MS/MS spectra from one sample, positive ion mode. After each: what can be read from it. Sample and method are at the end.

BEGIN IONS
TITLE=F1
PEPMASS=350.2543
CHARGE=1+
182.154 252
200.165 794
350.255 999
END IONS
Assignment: The ion is C17H36NO6+. (p = 0.99). RT 260 s.
Peak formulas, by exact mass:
  182.154 = C11H20NO+
  200.165 = C11H22NO2+
  350.255 = precursor

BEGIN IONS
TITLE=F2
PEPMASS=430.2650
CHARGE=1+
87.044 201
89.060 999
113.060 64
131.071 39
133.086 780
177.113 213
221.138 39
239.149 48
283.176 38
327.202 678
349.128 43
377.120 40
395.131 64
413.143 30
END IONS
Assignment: C18H40NO10+; most likely C18H36O10 as [M+NH4]+. No structure assigned. Likely class: Organooxygen compounds. (p = 0.95). RT 256 s.
Peak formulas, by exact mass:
  87.044 = C4H7O2+
  89.060 = C4H9O2+
  113.060 = C6H9O2+
  177.113 = C8H17O4+
  239.149 = C10H23O6+
  327.202 = C14H31O8+
Ranked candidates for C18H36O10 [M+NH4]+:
  COC(=O)CCOCCOCCOCCOCCOCCOCCOCCO 10%
  O=C(O)CCCOCCOCCOCCOCCOCCOCCOCCO (in silico) 6%
  CC(=O)C(O)COCCOCCOCCOCCOCCOCCOCCO (in silico) 3%
  none of these 81%

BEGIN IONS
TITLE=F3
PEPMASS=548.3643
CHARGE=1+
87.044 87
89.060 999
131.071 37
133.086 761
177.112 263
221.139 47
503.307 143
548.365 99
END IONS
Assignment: C24H54NO12+; most likely C24H50O12 as [M+NH4]+. No structure assigned. Likely class: Organooxygen compounds. (p = 0.95). RT 254 s.
Peak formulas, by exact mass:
  87.044 = C4H7O2+
  89.060 = C4H9O2+
  177.112 = C8H17O4+
  221.139 = C10H21O5+
  503.307 = C22H47O12+
  548.365 = precursor
Ranked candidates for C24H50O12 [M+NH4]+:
  CCOCCOCCOCCOCCOCCOCCOCCOCCOCCOCCOCCO (in silico) 13%
  none of these 87%

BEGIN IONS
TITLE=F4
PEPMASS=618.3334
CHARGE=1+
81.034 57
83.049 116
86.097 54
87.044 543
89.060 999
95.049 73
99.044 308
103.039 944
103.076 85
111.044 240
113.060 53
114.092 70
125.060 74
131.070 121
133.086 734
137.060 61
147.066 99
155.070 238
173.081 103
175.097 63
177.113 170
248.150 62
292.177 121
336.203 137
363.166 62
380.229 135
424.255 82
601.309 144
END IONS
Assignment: C26H52NO15+; most likely C26H48O15 as [M+NH4]+. No structure assigned. Likely class: Furofurans. (p = 0.92). RT 269 s.
Peak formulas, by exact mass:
  81.034 = C5H5O+
  83.049 = C5H7O+
  87.044 = C4H7O2+
  89.060 = C4H9O2+
  95.049 = C6H7O+
  99.044 = C5H7O2+
  103.039 = C4H7O3+
  103.076 = C5H11O2+
  111.044 = C6H7O2+
  113.060 = C6H9O2+
  125.060 = C7H9O2+
  131.070 = C6H11O3+
  137.060 = C8H9O2+
  147.066 = C6H11O4+
  155.070 = C8H11O3+
  173.081 = C8H13O4+
  175.097 = C8H15O4+
  177.113 = C8H17O4+
  248.150 = C11H22NO5+
  292.177 = C13H26NO6+
  336.203 = C15H30NO7+
  380.229 = C17H34NO8+
  424.255 = C19H38NO9+
  601.309 = C26H49O15+

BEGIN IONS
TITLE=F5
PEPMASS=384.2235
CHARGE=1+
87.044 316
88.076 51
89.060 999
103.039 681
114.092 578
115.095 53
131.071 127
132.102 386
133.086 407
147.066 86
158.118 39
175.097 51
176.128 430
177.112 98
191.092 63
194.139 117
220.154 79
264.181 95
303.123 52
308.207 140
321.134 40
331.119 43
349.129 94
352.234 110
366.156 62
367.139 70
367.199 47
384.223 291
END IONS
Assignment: Best ion formula, uncertain: C16H34NO9+. (p = 0.82). RT 263 s.
Peak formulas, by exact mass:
  87.044 = C4H7O2+
  89.060 = C4H9O2+
  103.039 = C4H7O3+
  131.071 = C6H11O3+
  147.066 = C6H11O4+
  175.097 = C8H15O4+
  176.128 = C8H18NO3+
  177.112 = C8H17O4+
  191.092 = C8H15O5+
  194.139 = C8H20NO4+
  220.154 = C10H22NO4+
  264.181 = C12H26NO5+
  308.207 = C14H30NO6+
  384.223 = precursor

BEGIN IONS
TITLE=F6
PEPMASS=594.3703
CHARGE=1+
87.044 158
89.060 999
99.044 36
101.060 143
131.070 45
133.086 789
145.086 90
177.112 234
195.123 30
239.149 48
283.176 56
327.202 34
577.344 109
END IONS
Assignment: Level 3: related to the [M+NH4]+ ion of dodecaethylene glycol, OCCOCCOCCOCCOCCOCCOCCOCCOCCOCCOCCOCCO, with +CH2O (+30.0106 Da). (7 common, 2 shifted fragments) So [M+NH4]+ of C25H52O14. The link is tentative. RT 252 s.
Peak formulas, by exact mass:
  87.044 = C4H7O2+
  89.060 = C4H9O2+
  131.070 = C6H11O3+
  177.112 = C8H17O4+
  577.344 = C25H53O14+

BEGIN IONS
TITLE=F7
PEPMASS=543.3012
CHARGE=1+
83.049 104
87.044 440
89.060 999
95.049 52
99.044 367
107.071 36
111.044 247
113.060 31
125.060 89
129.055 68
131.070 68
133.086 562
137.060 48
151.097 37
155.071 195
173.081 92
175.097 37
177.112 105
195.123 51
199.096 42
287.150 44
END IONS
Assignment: The ion is C24H47O13+. (p = 0.97). RT 253 s.
Peak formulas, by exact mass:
  83.049 = C5H7O+
  87.044 = C4H7O2+
  89.060 = C4H9O2+
  95.049 = C6H7O+
  99.044 = C5H7O2+
  111.044 = C6H7O2+
  125.060 = C7H9O2+
  129.055 = C6H9O3+
  131.070 = C6H11O3+
  137.060 = C8H9O2+
  155.071 = C8H11O3+
  173.081 = C8H13O4+
  177.112 = C8H17O4+
  195.123 = C8H19O5+
  199.096 = C10H15O4+
  287.150 = C14H23O6+

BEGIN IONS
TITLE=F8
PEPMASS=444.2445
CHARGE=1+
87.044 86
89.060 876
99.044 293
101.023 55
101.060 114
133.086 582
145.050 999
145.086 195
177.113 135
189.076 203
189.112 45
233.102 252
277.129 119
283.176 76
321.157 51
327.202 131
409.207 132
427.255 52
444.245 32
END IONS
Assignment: C18H38NO11+; most likely C18H34O11 as [M+NH4]+. No structure assigned. (p = 0.99). RT 254 s.
Peak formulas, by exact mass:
  87.044 = C4H7O2+
  89.060 = C4H9O2+
  99.044 = C5H7O2+
  101.023 = C4H5O3+
  101.060 = C5H9O2+
  145.050 = C6H9O4+
  145.086 = C7H13O3+
  177.113 = C8H17O4+
  189.076 = C8H13O5+
  189.112 = C9H17O4+
  233.102 = C10H17O6+
  283.176 = C12H27O7+
  327.202 = C14H31O8+
  409.207 = C18H33O10+
  444.245 = precursor
Ranked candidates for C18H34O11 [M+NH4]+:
  O=C(O)CCC(=O)OCCOCCOCCOCCOCCOCCOCCO (in silico) 15%
  none of these 85%

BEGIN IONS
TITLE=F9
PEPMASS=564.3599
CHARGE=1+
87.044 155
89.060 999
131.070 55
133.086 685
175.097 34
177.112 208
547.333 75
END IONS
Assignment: Level 2: dodecaethylene glycol | C24H50O13 | [M+NH4]+ | OCCOCCOCCOCCOCCOCCOCCOCCOCCOCCOCCOCCO. RT 272 s.
Peak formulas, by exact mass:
  87.044 = C4H7O2+
  89.060 = C4H9O2+
  131.070 = C6H11O3+
  175.097 = C8H15O4+
  177.112 = C8H17O4+
  547.333 = C24H51O13+

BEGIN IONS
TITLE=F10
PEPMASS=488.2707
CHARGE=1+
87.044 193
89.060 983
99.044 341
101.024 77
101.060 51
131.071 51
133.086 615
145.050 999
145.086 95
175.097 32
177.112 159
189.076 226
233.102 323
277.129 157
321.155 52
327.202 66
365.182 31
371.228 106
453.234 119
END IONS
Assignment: C20H42NO12+; most likely C20H38O12 as [M+NH4]+. No structure assigned. (p = 1.00). RT 268 s.
Peak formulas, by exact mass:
  87.044 = C4H7O2+
  89.060 = C4H9O2+
  99.044 = C5H7O2+
  101.024 = C4H5O3+
  101.060 = C5H9O2+
  131.071 = C6H11O3+
  145.050 = C6H9O4+
  145.086 = C7H13O3+
  177.112 = C8H17O4+
  189.076 = C8H13O5+
  233.102 = C10H17O6+
  327.202 = C14H31O8+
  371.228 = C16H35O9+
  453.234 = C20H37O11+
Ranked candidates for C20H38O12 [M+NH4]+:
  O=C(O)CCC(=O)OCCOCCOCCOCCOCCOCCOCCOCCO (in silico) 19%
  none of these 81%

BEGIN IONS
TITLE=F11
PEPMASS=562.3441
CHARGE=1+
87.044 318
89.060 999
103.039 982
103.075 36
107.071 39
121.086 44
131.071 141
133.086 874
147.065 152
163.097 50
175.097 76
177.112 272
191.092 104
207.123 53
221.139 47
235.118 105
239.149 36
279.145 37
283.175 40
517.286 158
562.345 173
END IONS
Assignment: C24H52NO13+; most likely C24H48O13 as [M+NH4]+. No structure assigned. Likely class: Carboxylic acids and derivatives. (p = 0.99). RT 259 s.
Peak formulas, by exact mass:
  87.044 = C4H7O2+
  89.060 = C4H9O2+
  103.039 = C4H7O3+
  121.086 = C5H13O3+
  131.071 = C6H11O3+
  147.065 = C6H11O4+
  163.097 = C7H15O4+
  175.097 = C8H15O4+
  177.112 = C8H17O4+
  191.092 = C8H15O5+
  207.123 = C9H19O5+
  221.139 = C10H21O5+
  235.118 = C10H19O6+
  517.286 = C22H45O13+
  562.345 = precursor
Ranked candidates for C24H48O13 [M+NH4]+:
  CCOC(=O)COCCOCCOCCOCCOCCOCCOCCOCCOCCOCCO (in silico) 19%
  COC(=O)CCOCCOCCOCCOCCOCCOCCOCCOCCOCCOCCO 3%
  none of these 78%

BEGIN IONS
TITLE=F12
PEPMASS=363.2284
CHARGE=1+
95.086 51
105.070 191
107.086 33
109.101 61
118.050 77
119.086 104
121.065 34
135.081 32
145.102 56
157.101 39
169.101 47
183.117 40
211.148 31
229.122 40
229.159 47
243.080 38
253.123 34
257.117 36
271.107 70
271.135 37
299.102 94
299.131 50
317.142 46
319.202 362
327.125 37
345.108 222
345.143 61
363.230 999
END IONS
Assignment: The ion is C20H31N2O4+. (p = 0.92). RT 259 s.
Peak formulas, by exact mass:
  95.086 = C7H11+
  105.070 = C8H9+
  107.086 = C8H11+
  109.101 = C8H13+
  118.050 = C4H8NO3+
  119.086 = C9H11+
  121.065 = C8H9O+
  135.081 = C9H11O+
  145.102 = C11H13+
  157.101 = C12H13+
  169.101 = C13H13+
  183.117 = C14H15+
  211.148 = C16H19+
  229.122 = C15H17O2+
  229.159 = C16H21O+
  253.123 = C17H17O2+
  319.202 = C18H27N2O3+
  363.230 = precursor

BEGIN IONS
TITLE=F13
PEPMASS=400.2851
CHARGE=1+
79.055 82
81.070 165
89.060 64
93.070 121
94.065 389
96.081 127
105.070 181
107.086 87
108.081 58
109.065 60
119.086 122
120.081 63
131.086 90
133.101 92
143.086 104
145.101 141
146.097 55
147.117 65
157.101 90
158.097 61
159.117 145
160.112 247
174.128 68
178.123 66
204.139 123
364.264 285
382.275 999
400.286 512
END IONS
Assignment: C25H38NO3+; most likely C25H37NO3 as [M+H]+. No structure assigned. (p = 0.83). RT 254 s.
Peak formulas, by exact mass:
  79.055 = C6H7+
  81.070 = C6H9+
  93.070 = C7H9+
  94.065 = C6H8N+
  96.081 = C6H10N+
  105.070 = C8H9+
  107.086 = C8H11+
  108.081 = C7H10N+
  109.065 = C7H9O+
  119.086 = C9H11+
  120.081 = C8H10N+
  131.086 = C10H11+
  143.086 = C11H11+
  145.101 = C11H13+
  146.097 = C10H12N+
  147.117 = C11H15+
  157.101 = C12H13+
  158.097 = C11H12N+
  159.117 = C12H15+
  160.112 = C11H14N+
  174.128 = C12H16N+
  178.123 = C11H16NO+
  204.139 = C13H18NO+
  364.264 = C25H34NO+
  382.275 = C25H36NO2+
  400.286 = precursor

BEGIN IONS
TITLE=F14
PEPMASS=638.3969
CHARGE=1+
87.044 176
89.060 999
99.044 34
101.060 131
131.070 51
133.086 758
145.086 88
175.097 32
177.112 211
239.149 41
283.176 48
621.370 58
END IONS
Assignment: C27H60NO15+; most likely C27H56O15 as [M+NH4]+. No structure assigned. Likely class: Glycerolipids. (p = 0.96). RT 261 s.
Peak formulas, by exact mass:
  87.044 = C4H7O2+
  89.060 = C4H9O2+
  101.060 = C5H9O2+
  131.070 = C6H11O3+
  145.086 = C7H13O3+
  177.112 = C8H17O4+
  239.149 = C10H23O6+
  283.176 = C12H27O7+
  621.370 = C27H57O15+
Ranked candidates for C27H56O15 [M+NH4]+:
  OCCOCCOCCOCCOCCOCCOCCOCCOCCOCCOCCOCOCCOCCO 11%
  OCCOCCOCCOCCOCCOCCOCC(O)COCCOCCOCCOCCOCCOCCO (in silico) 10%
  none of these 79%

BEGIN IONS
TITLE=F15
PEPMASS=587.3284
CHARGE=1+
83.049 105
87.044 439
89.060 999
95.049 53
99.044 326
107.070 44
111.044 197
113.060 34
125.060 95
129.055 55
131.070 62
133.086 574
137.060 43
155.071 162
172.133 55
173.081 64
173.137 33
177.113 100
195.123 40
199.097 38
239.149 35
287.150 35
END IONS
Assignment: The ion is C26H51O14+. (p = 0.97). RT 265 s.
Peak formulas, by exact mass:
  83.049 = C5H7O+
  87.044 = C4H7O2+
  89.060 = C4H9O2+
  95.049 = C6H7O+
  99.044 = C5H7O2+
  107.070 = C4H11O3+
  111.044 = C6H7O2+
  125.060 = C7H9O2+
  129.055 = C6H9O3+
  131.070 = C6H11O3+
  137.060 = C8H9O2+
  155.071 = C8H11O3+
  173.081 = C8H13O4+
  177.113 = C8H17O4+

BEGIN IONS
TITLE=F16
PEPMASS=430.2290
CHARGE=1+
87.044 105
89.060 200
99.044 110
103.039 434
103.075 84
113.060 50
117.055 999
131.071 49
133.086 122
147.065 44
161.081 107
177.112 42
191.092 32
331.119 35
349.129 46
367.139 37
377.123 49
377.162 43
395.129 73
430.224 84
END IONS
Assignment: C17H36NO11+; most likely C17H32O11 as [M+NH4]+. No structure assigned. Likely class: Carboxylic acids and derivatives. (p = 0.97). RT 269 s.
Peak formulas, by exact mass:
  87.044 = C4H7O2+
  89.060 = C4H9O2+
  99.044 = C5H7O2+
  103.039 = C4H7O3+
  103.075 = C5H11O2+
  113.060 = C6H9O2+
  117.055 = C5H9O3+
  131.071 = C6H11O3+
  147.065 = C6H11O4+
  161.081 = C7H13O4+
  177.112 = C8H17O4+
Ranked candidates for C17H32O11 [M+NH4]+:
  COC(=O)COCCOCCOCCOCCOCCOCCOCC(=O)O 44%
  none of these 56%

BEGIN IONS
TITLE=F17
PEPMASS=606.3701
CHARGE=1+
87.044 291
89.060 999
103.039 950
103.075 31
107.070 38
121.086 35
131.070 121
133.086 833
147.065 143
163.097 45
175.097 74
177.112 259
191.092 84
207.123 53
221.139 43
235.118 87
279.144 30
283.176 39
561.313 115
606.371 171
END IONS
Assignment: C26H56NO14+; most likely C26H52O14 as [M+NH4]+. No structure assigned. (p = 0.99). RT 270 s.
Peak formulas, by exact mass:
  87.044 = C4H7O2+
  89.060 = C4H9O2+
  103.039 = C4H7O3+
  131.070 = C6H11O3+
  147.065 = C6H11O4+
  163.097 = C7H15O4+
  175.097 = C8H15O4+
  177.112 = C8H17O4+
  191.092 = C8H15O5+
  207.123 = C9H19O5+
  221.139 = C10H21O5+
  235.118 = C10H19O6+
  561.313 = C24H49O14+
  606.371 = precursor
Ranked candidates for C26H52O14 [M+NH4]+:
  CCOC(=O)COCCOCCOCCOCCOCCOCCOCCOCCOCCOCCOCCO (in silico) 11%
  COC(=O)CCOCCOCCOCCOCCOCCOCCOCCOCCOCCOCCOCCO 6%
  none of these 83%

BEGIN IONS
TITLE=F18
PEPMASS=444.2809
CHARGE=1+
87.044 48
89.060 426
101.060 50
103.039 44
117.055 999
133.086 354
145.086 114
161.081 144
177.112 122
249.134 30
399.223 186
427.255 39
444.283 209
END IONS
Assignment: The ion is C19H42NO10+. (p = 0.95). RT 260 s.
Peak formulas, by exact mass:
  87.044 = C4H7O2+
  89.060 = C4H9O2+
  101.060 = C5H9O2+
  103.039 = C4H7O3+
  117.055 = C5H9O3+
  145.086 = C7H13O3+
  161.081 = C7H13O4+
  177.112 = C8H17O4+
  399.223 = C17H35O10+
  444.283 = precursor

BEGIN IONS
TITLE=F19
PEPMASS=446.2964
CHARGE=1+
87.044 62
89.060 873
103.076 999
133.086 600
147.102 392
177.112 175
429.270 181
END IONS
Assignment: C19H44NO10+; most likely C19H40O10 as [M+NH4]+. No structure assigned. Likely class: Organooxygen compounds. (p = 0.98). RT 266 s.
Peak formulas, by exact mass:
  87.044 = C4H7O2+
  89.060 = C4H9O2+
  103.076 = C5H11O2+
  147.102 = C7H15O3+
  177.112 = C8H17O4+
  429.270 = C19H41O10+
Ranked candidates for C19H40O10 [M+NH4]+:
  nonaethylene glycol monomethyl ether, COCCOCCOCCOCCOCCOCCOCCOCCOCCO 50%
  none of these 50%

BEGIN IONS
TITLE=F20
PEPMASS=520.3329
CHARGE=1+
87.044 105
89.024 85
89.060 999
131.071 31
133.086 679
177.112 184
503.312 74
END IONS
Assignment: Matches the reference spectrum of undecaethylene glycol. Formula C22H46O12, ion [M+NH4]+, structure OCCOCCOCCOCCOCCOCCOCCOCCOCCOCCOCCO. Compound class: Organooxygen compounds. RT 268 s.
Peak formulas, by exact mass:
  87.044 = C4H7O2+
  89.060 = C4H9O2+
  131.071 = C6H11O3+
  177.112 = C8H17O4+

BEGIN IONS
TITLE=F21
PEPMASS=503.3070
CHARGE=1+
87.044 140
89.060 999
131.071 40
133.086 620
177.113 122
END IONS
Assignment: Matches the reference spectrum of undecaethylene glycol. Formula C22H46O12, ion [M+H]+, structure O(CCO)CCOCCOCCOCCOCCOCCOCCOCCOCCOCCO. RT 262 s.
Peak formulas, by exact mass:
  87.044 = C4H7O2+
  89.060 = C4H9O2+
  131.071 = C6H11O3+
  177.113 = C8H17O4+

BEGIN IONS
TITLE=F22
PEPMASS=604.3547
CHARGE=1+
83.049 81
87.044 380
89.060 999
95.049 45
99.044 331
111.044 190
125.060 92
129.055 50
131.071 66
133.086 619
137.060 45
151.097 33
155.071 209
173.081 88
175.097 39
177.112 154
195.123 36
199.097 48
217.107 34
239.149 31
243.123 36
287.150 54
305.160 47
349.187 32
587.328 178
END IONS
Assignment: C26H54NO14+; most likely C26H50O14 as [M+NH4]+. No structure assigned. (p = 0.97). RT 263 s.
Peak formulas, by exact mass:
  83.049 = C5H7O+
  87.044 = C4H7O2+
  89.060 = C4H9O2+
  95.049 = C6H7O+
  99.044 = C5H7O2+
  111.044 = C6H7O2+
  125.060 = C7H9O2+
  129.055 = C6H9O3+
  131.071 = C6H11O3+
  137.060 = C8H9O2+
  155.071 = C8H11O3+
  173.081 = C8H13O4+
  177.112 = C8H17O4+
  199.097 = C10H15O4+
  287.150 = C14H23O6+
  305.160 = C14H25O7+
  587.328 = C26H51O14+

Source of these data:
Source given for the study: environmental samples
Acquired on: Q Exactive
Material: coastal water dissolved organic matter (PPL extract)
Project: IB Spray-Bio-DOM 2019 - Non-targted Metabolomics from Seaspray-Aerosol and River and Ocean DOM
